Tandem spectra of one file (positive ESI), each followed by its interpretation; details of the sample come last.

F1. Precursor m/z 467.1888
167.0698:5[C9H11O3+] 213.1121:11[C11H17O4+] 287.1208:5 449.1775:27[C21H30NaO9+] 467.1880:999[C21H32NaO10+ precursor]
Assignment: Ion C21H32NaO10+, likely [M+Na]+ of C21H32O10; structure open. RT 2.7 min.

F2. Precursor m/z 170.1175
55.0545:276[C4H7+] 67.0543:236[C5H7+] 72.0443:284[C3H6NO+] 79.0542:274[C6H7+] 83.0854:634[C6H11+] 89.0708:573 97.0075:292 97.1011:891[C7H13+] 107.0854:879[C8H11+] 124.1120:491[C8H14N+] 125.0960:999[C8H13O+] 130.0078:303 135.0803:480[C9H11O+] 142.1225:409[C8H16NO+] 146.9612:250 148.0183:865 153.0908:350[C9H13O2+] 170.1174:928[C9H16NO2+ precursor]
Assignment: Ion formula C9H16NO2+; adduct and structure open. RT 2.7 min.

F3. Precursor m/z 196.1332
60.0446:62[C2H6NO+] 72.9371:37 89.0596:49 93.0698:33 95.0854:31 109.0647:223[C7H9O+] 109.1010:87[C8H13+] 113.9635:351 131.9741:267 133.1010:51[C10H13+] 136.1119:56[C9H14N+] 137.0959:498[C9H13O+] 154.1224:999[C9H16NO+] 154.9901:57 155.1259:63 179.1063:57[C11H15O2+] 196.1330:163[C11H18NO2+ precursor]
Assignment: Ion formula C11H18NO2+; adduct and structure open. RT 2.9 min.

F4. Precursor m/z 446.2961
59.0494:47[C3H7O+] 87.0440:77[C4H7O2+] 89.0596:999[C4H9O2+] 103.0755:33 107.0703:32 131.0705:32 133.0858:706[C6H13O3+] 147.1016:52[C7H15O3+] 177.1120:230[C8H17O4+] 181.0493:42[C9H9O4+] 191.1277:34 221.1380:37 239.1486:45[C10H23O6+] 283.1751:40[C12H27O7+] 327.1997:32 429.2695:167[C19H41O10+]
Assignment: Ion C19H44NO10+, likely [M+NH4]+ of C19H40O10; structure open. Likely class: Organooxygen compounds. RT 3.1 min.
Ranked candidates for C19H40O10 [M+NH4]+: CC(O)COCCOCCOCCOCCOCCOCCOCCOCCO, p=27% | CC(CO)OCCOCCOCCOCCOCCOCCOCCOCCO (in silico), p=9% | nonaethylene glycol monomethyl ether, COCCOCCOCCOCCOCCOCCOCCOCCOCCO, p=7% | OCCCOCCOCCOCCOCCOCCOCCOCCOCCO (in silico), p=4% | none of these, p=53%

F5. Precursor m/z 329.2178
60.0559:39 70.0652:83[C4H8N+] 95.0855:60 109.1012:27 112.0869:60[C5H10N3+] 115.0866:35[C5H11N2O+] 116.0705:69[C5H10NO2+] 119.0856:30 137.0961:46[C9H13O+] 155.1065:329[C9H15O2+] 158.0923:158[C6H12N3O2+] 175.1189:275[C6H15N4O2+] 226.1799:45[C13H24NO2+] 251.1753:33[C14H23N2O2+] 294.1808:33 311.2080:31[C15H27N4O3+] 312.1903:33 329.2179:999[C15H29N4O4+ precursor]
Assignment: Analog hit: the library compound | CCCC=CC(=O)NC(CCCNC(=N)N)C(=O)O | [M+H]+ | delta +58.0419 | +C3H6O. Ion C15H29N4O4+, neutral C15H28N4O4. Treat the relationship as a lead only. RT 3.1 min.

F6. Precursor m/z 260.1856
55.0545:97[C4H7+] 72.0808:999[C4H10N+] 83.0855:62[C6H11+] 86.0963:155[C5H12N+] 90.0549:185[C3H8NO2+] 97.1011:176[C7H13+] 107.0855:94[C8H11+] 125.0960:419[C8H13O+] 143.1066:697[C8H15O2+] 171.1015:50[C9H15O3+] 189.1120:332[C9H17O4+] 196.1331:150[C11H18NO2+] 207.1378:135[C13H19O2+] 214.1436:390[C11H20NO3+] 225.1483:253[C13H21O3+] 242.1383:186 243.1596:52[C13H23O4+] 260.1855:361[C13H26NO4+ precursor]
Assignment: Ion formula C13H26NO4+; adduct and structure open. RT 3.2 min.

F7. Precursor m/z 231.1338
61.0399:176 97.1011:54[C7H13+] 107.0855:48[C8H11+] 124.1120:115[C8H14N+] 125.0960:79[C8H13O+] 135.0804:33 142.1226:30 152.1068:111[C9H14NO+] 153.0909:119[C9H13O2+] 170.1174:999[C9H16NO2+] 171.1209:44 189.1121:59[C9H17O4+] 213.1235:121[C10H17N2O3+]
Assignment: Ion formula C10H19N2O4+; adduct and structure open. Likely class: Fatty Acyls. RT 3.3 min.

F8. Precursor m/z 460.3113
59.0494:124[C3H7O+] 87.0440:83[C4H7O2+] 89.0596:999[C4H9O2+] 101.0597:33 103.0753:105[C5H11O2+] 107.0702:40 131.0701:33 133.0858:680[C6H13O3+] 147.1014:128[C7H15O3+] 177.1121:192[C8H17O4+] 191.1277:84[C9H19O4+] 221.1371:33 327.2006:46[C14H31O8+] 443.2849:144[C20H43O10+]
Assignment: Ion C20H46NO10+, likely [M+NH4]+ of C20H42O10; structure open. Likely class: Organooxygen compounds. RT 3.3 min.
Ranked candidates for C20H42O10 [M+NH4]+: CC(O)COC(C)COCCOCCOCCOCCOCCOCCOCCO (in silico), p=9% | CC(CO)OCC(C)OCCOCCOCCOCCOCCOCCOCCO (in silico), p=6% | none of these, p=85%

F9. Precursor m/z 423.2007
107.0490:45[C7H7O+] 131.0490:49[C9H7O+] 133.0648:31 137.0597:40[C8H9O2+] 151.0752:39 161.0595:75[C10H9O2+] 163.0752:171[C10H11O2+] 167.0701:999[C9H11O3+] 168.0735:66 179.0699:32 181.0857:59[C10H13O3+] 193.0858:216[C11H13O3+] 233.1169:38 355.1535:43[C21H23O5+] 405.1876:31
Assignment: Ion formula C22H31O8+; adduct and structure open. Likely class: Dibenzylbutane lignans. RT 3.4 min.

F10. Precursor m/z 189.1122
55.0545:166[C4H7+] 67.0543:73[C5H7+] 69.0335:66[C4H5O+] 69.0699:31 79.0542:43[C6H7+] 81.0699:63[C6H9+] 83.0855:286[C6H11+] 93.0698:38 97.1011:864[C7H13+] 98.1044:39 107.0854:185[C8H11+] 125.0960:999[C8H13O+] 126.0994:56 135.0804:67[C9H11O+] 143.1066:60[C8H15O2+] 153.0908:65[C9H13O2+] 171.1015:75[C9H15O3+] 189.1120:549[C9H17O4+ precursor]
Assignment: Ion formula C9H17O4+; adduct and structure open. Likely class: Fatty Acyls. Possibly formed in the source. RT 3.4 min.

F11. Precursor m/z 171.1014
55.0545:688[C4H7+] 67.0543:144[C5H7+] 69.0335:83[C4H5O+] 69.0699:126[C5H9+] 72.0444:344 79.0542:150[C6H7+] 81.0699:142[C6H9+] 83.0854:643[C6H11+] 89.0709:724 93.0698:74[C7H9+] 97.0076:74 97.1011:999[C7H13+] 107.0854:269[C8H11+] 125.0960:384[C8H13O+] 130.0078:89 148.0184:214 148.9769:151 171.0999:193[C9H15O3+ precursor]
Assignment: Ion formula C9H15O3+; adduct and structure open. RT 3.5 min.

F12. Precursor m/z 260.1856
55.0545:69[C4H7+] 72.0808:502[C4H10N+] 83.0854:47[C6H11+] 90.0913:999[C4H12NO+] 97.1012:126[C7H13+] 107.0854:96[C8H11+] 125.0960:222[C8H13O+] 135.0803:103[C9H11O+] 142.1225:56[C8H16NO+] 153.0907:85 170.1174:820[C9H16NO2+] 171.1205:48 189.1122:147[C9H17O4+] 207.1378:60[C13H19O2+] 225.1482:166[C13H21O3+] 242.1748:974[C13H24NO3+] 243.1788:81 260.1855:661[C13H26NO4+ precursor]
Assignment: Ion formula C13H26NO4+; adduct and structure open. RT 3.5 min.

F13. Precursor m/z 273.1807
168.1381:387[C10H18NO+] 186.1487:78[C10H20NO2+] 194.1539:125[C12H20NO+] 212.1643:56[C12H22NO2+] 233.0783:173 237.1595:999[C13H21N2O2+] 238.1629:84 255.1700:536[C13H23N2O3+] 256.1741:44 273.1834:122[C13H25N2O4+ precursor]
Assignment: Ion formula probably C13H25N2O4+. RT 3.7 min.

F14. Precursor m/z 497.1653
125.0596:33 151.0389:999[C8H7O3+] 152.0422:47 153.0545:40[C8H9O3+] 169.0494:160[C8H9O4+] 185.0808:140[C9H13O4+] 275.0914:36 295.0810:88[C14H15O7+] 313.0916:47[C14H17O8+]
Assignment: Ion formula C23H29O12+; adduct and structure open. Likely class: Tannins. RT 3.7 min.

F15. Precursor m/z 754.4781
59.0494:829[C3H7O+] 73.0648:71[C4H9O+] 87.0440:199[C4H7O2+] 89.0596:999[C4H9O2+] 103.0753:949[C5H11O2+] 104.0786:33 117.0909:70[C6H13O2+] 131.0703:50[C6H11O3+] 133.0858:608[C6H13O3+] 147.1014:357[C7H15O3+] 175.0963:37 177.1120:197[C8H17O4+] 221.1382:30 737.4533:34 754.4801:53[C33H72NO17+ precursor]
Assignment: Ion C33H72NO17+, likely [M+NH4]+ of C33H68O17; structure open. RT 3.8 min.
Ranked candidates for C33H68O17 [M+NH4]+: COCCOCCOCCOCCOCCOCCOCCOCCOCCOCCOCCOCCOCCOCCOCCOCCO, p=49% | OCCCOCCOCCOCCOCCOCCOCCOCCOCCOCCOCCOCCOCCOCCOCCOCCO, p=6% | none of these, p=45%

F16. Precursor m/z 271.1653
81.0698:40 113.0345:167[C4H5N2O2+] 123.1167:47[C9H15+] 140.1433:78[C9H18N+] 147.1167:35 165.0697:56 166.1225:64[C10H16NO+] 168.1381:86[C10H18NO+] 182.1539:32 183.0804:98 183.1490:39 193.0640:34 210.1487:78[C12H20NO2+] 211.0754:104 221.0596:32 225.1596:423[C12H21N2O2+] 253.1546:999[C13H21N2O3+] 254.1577:74
Assignment: Ion C13H23N2O4+, likely [M+H]+ of C13H22N2O4; structure open. RT 3.8 min.

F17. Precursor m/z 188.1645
57.0701:226[C4H9+] 62.0602:999[C2H8NO+] 81.0698:51[C6H9+] 83.0854:50[C6H11+] 88.0215:56 97.1011:102[C7H13+] 107.0854:44[C8H11+] 109.1012:40[C8H13+] 123.0803:63 125.0959:129[C8H13O+] 127.1116:131[C8H15O+] 145.1012:42 148.0183:47 165.9817:44 166.0289:132 170.1538:55[C10H20NO+] 171.1378:160[C10H19O2+] 188.1645:112[C10H22NO2+ precursor]
Assignment: Ion formula C10H22NO2+; adduct and structure open. RT 4.1 min.

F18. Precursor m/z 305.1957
69.0336:43[C4H5O+] 69.0701:41[C5H9+] 81.0699:103[C6H9+] 83.0854:47[C6H11+] 93.0699:34 95.0856:33 97.1011:155[C7H13+] 99.0804:142[C6H11O+] 107.0853:59[C8H11+] 113.0596:999[C6H9O2+] 114.0630:104 125.0960:271[C8H13O+] 135.0803:51[C9H11O+] 171.1027:38 189.1120:348[C9H17O4+] 269.1747:252[C15H25O4+] 287.1859:261[C15H27O5+] 288.1953:32
Assignment: Ion C15H29O6+, likely [M+H]+ of C15H28O6; structure open. RT 4.1 min.

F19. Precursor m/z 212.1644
69.0700:185[C5H9+] 71.0492:170[C4H7O+] 81.0699:204[C6H9+] 83.0855:235[C6H11+] 93.0698:185[C7H9+] 95.0855:178[C7H11+] 99.0441:158[C5H7O2+] 105.0335:210[C7H5O+] 107.0855:382[C8H11+] 109.1012:140[C8H13+] 135.1168:164[C10H15+] 149.0596:336 149.1324:411[C11H17+] 150.0630:181 153.0908:180[C9H13O2+] 166.1589:535[C11H20N+] 167.1429:144[C11H19O+] 212.1644:999[C12H22NO2+ precursor]
Assignment: Ion formula C12H22NO2+; adduct and structure open. RT 4.2 min.

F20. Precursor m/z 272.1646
88.0757:207[C4H10NO+ from *CC[N+](C)(C)[O-]] 165.0698:37 167.0854:999[C13H11+ from *C(c1ccccc1)c1ccccc1] 168.0887:71 183.0804:90[C13H11O+ from *OC(c1ccccc1)c1ccccc1] 211.0752:51 272.1641:58[C17H22NO2+ precursor]
Assignment: Diphenhydramine-N-oxide, C[N+](C)([O-])CCOC(c1ccccc1)c1ccccc1; C17H21NO2, [M+H]+. No standard was run. Likely class: Benzene and substituted derivatives. RT 4.2 min.
Ranked candidates for C17H21NO2 [M+H]+: Diphenhydramine-N-oxide, C[N+](C)([O-])CCOC(c1ccccc1)c1ccccc1, p=90% | none of these, p=10%

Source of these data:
Source given for the study: built environment
Mass spectrometer: Q Exactive
Study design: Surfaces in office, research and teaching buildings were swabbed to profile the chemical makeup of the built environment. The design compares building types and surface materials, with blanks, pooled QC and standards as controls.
Setting: office building
Method: C18 positive ESI Q Exactive Plus
Extract: 50% ethanol
Material: metal surface swab
Surface location: door_handle_labOrOffice
Study: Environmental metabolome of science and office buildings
